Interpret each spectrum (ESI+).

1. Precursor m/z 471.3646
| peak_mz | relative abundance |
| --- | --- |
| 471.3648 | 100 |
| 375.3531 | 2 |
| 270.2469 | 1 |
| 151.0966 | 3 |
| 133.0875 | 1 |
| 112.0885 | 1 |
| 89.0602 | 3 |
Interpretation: Ion C25H52NaO6+, likely [M+Na]+ of C25H52O6; structure open. Another ion of the same compound would help confirm this. It comes off at 378 s.
Annotated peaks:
- 471.3648 C25H52NaO6+ (precursor)
- 151.0966 C6H15O4+

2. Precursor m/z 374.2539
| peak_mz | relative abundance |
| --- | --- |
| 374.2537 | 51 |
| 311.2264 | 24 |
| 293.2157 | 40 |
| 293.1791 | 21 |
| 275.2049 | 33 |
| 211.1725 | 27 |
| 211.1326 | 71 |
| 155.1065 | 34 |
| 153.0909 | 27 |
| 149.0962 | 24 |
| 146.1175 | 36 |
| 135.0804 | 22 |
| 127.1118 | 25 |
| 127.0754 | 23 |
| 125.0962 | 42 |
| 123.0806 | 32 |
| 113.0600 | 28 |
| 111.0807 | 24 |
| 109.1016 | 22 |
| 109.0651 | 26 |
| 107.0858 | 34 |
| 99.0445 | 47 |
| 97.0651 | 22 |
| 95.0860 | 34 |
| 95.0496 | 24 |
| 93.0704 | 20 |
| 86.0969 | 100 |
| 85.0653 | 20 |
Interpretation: Composition C19H36NO6+; not identified further. It comes off at 186 s.
Annotated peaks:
- 374.2537 C19H36NO6+ (precursor)
- 211.1326 C12H19O3+
- 155.1065 C9H15O2+
- 153.0909 C9H13O2+
- 149.0962 C10H13O+
- 135.0804 C9H11O+
- 127.1118 C8H15O+
- 127.0754 C7H11O2+
- 113.0600 C6H9O2+
- 111.0807 C7H11O+
- 109.1016 C8H13+
- 109.0651 C7H9O+
- 107.0858 C8H11+
- 99.0445 C5H7O2+
- 97.0651 C6H9O+
- 95.0860 C7H11+
- 95.0496 C6H7O+
- 93.0704 C7H9+
- 85.0653 C5H9O+

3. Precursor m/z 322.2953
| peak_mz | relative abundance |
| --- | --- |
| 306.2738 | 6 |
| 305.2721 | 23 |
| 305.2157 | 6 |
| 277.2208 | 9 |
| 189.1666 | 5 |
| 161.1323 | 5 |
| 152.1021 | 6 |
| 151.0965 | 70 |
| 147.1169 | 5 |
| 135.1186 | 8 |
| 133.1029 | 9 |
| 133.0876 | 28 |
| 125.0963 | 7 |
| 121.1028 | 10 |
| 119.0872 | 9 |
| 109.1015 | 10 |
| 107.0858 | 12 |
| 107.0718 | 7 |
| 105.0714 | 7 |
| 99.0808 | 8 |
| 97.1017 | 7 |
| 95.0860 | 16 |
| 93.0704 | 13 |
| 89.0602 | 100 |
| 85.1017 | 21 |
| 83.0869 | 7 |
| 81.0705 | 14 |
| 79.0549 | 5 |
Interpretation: Ion C17H40NO4+, likely [M+NH4]+ of C17H36O4; structure open. Class: Organooxygen compounds. It comes off at 308 s.
Annotated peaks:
- 161.1323 C12H17+
- 151.0965 C6H15O4+
- 147.1169 C11H15+
- 109.1015 C8H13+
- 107.0858 C8H11+
- 99.0808 C6H11O+
- 97.1017 C7H13+
- 95.0860 C7H11+
- 93.0704 C7H9+
- 85.1017 C6H13+
- 81.0705 C6H9+
- 79.0549 C6H7+
Possible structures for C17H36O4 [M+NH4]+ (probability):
- 47% 2-[2-(2-undecoxyethoxy)ethoxy]ethanol, CCCCCCCCCCCOCCOCCOCCO
- 53% not listed

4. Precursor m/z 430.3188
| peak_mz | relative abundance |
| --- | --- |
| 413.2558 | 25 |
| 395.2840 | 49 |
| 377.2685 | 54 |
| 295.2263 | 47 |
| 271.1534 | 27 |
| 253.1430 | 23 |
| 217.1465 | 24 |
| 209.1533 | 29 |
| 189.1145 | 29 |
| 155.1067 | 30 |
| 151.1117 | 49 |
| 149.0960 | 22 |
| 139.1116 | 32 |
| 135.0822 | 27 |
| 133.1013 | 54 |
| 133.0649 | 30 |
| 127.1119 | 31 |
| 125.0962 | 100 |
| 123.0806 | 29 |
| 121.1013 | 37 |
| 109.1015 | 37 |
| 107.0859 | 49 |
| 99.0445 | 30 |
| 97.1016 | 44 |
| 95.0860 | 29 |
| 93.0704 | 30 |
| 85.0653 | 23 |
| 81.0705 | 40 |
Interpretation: Composition C23H44NO6+; not identified further. It comes off at 254 s.
Annotated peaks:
- 377.2685 C23H37O4+ (2 H2O + NH3 lost)
- 295.2263 C18H31O3+
- 271.1534 C14H23O5+
- 217.1465 C14H19NO+•
- 209.1533 C13H21O2+
- 189.1145 C12H15NO+•
- 155.1067 C9H15O2+
- 151.1117 C10H15O+
- 149.0960 C10H13O+
- 139.1116 C9H15O+
- 133.1013 C10H13+
- 133.0649 C9H9O+
- 127.1119 C8H15O+
- 121.1013 C9H13+
- 109.1015 C8H13+
- 107.0859 C8H11+
- 99.0445 C5H7O2+
- 97.1016 C7H13+
- 95.0860 C7H11+
- 93.0704 C7H9+
- 85.0653 C5H9O+
- 81.0705 C6H9+

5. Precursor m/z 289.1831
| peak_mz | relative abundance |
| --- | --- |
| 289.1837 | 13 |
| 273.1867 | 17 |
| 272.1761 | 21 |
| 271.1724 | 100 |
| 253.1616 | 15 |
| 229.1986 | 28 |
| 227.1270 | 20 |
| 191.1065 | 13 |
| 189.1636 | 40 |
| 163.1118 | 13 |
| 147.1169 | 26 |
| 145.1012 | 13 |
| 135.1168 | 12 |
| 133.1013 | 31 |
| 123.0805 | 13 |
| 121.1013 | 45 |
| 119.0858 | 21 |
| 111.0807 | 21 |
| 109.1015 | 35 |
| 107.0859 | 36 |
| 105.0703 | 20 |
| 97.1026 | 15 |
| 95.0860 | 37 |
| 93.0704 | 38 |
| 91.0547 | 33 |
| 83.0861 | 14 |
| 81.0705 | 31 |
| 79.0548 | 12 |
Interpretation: Precursor ion composition C15H29O3S+; no structure assigned. It comes off at 249 s.
Annotated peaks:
- 289.1837 C15H29O3S+ (precursor)
- 271.1724 C15H27O2S+ (H2O lost)
- 253.1616 C15H25OS+ (2 H2O lost)
- 189.1636 C14H21+
- 147.1169 C11H15+
- 145.1012 C11H13+
- 135.1168 C10H15+
- 133.1013 C10H13+
- 121.1013 C9H13+
- 119.0858 C9H11+
- 111.0807 C7H11O+
- 109.1015 C8H13+
- 107.0859 C8H11+
- 105.0703 C8H9+
- 95.0860 C7H11+
- 93.0704 C7H9+
- 91.0547 C7H7+
- 83.0861 C6H11+
- 81.0705 C6H9+
- 79.0548 C6H7+

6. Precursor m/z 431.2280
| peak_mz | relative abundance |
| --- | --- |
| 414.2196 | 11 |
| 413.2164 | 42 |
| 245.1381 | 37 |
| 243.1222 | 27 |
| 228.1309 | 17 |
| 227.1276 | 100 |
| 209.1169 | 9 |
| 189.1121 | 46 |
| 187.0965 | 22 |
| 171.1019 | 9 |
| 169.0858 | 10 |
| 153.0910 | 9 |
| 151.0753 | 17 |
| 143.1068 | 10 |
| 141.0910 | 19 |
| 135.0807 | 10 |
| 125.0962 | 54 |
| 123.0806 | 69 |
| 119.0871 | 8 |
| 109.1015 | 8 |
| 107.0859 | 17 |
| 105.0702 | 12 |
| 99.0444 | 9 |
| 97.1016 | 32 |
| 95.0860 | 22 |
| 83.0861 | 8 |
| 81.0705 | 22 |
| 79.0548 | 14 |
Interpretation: Composition C21H35O9+; not identified further. It comes off at 227 s.
Annotated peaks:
- 413.2164 C21H33O8+ (H2O lost)
- 245.1381 C12H21O5+
- 243.1222 C12H19O5+
- 227.1276 C12H19O4+
- 209.1169 C12H17O3+
- 189.1121 C9H17O4+
- 187.0965 C9H15O4+
- 171.1019 C9H15O3+
- 169.0858 C9H13O3+
- 153.0910 C9H13O2+
- 151.0753 C9H11O2+
- 143.1068 C8H15O2+
- 141.0910 C8H13O2+
- 135.0807 C9H11O+
- 109.1015 C8H13+
- 107.0859 C8H11+
- 105.0702 C8H9+
- 99.0444 C5H7O2+
- 97.1016 C7H13+
- 95.0860 C7H11+
- 83.0861 C6H11+
- 81.0705 C6H9+
- 79.0548 C6H7+

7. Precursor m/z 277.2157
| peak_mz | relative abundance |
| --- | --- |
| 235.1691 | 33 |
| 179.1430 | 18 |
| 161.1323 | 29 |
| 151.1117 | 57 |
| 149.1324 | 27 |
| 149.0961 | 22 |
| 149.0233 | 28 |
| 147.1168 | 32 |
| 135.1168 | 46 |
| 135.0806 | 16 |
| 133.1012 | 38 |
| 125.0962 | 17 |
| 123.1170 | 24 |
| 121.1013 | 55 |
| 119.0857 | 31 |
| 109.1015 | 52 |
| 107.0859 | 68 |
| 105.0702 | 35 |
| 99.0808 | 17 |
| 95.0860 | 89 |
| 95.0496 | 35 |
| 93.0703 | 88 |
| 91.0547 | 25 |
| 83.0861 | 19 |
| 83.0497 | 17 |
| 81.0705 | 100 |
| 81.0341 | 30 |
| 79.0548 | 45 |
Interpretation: C18H28O2, [M+H]+: FA 18:4 or an isomer (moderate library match). It comes off at 320 s.
Annotated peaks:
- 235.1691 C15H23O2+ (C3H6 lost)
- 179.1430 C12H19O+ (C6H10O lost)
- 161.1323 C12H17+
- 151.1117 C10H15O+
- 149.1324 C11H17+
- 149.0961 C10H13O+
- 147.1168 C11H15+
- 135.1168 C10H15+
- 133.1012 C10H13+
- 123.1170 C9H15+
- 121.1013 C9H13+
- 119.0857 C9H11+
- 109.1015 C8H13+
- 107.0859 C8H11+
- 105.0702 C8H9+
- 99.0808 C6H11O+
- 95.0860 C7H11+
- 95.0496 C6H7O+
- 93.0703 C7H9+
- 91.0547 C7H7+
- 83.0861 C6H11+
- 81.0705 C6H9+
- 79.0548 C6H7+

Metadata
Listed for the study as a whole: Homo sapiens, environmental samples
Acquired on: Orbitrap (Q-Exactive)
Preparation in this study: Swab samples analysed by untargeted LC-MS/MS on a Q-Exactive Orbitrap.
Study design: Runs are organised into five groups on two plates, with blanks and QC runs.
Material: swab
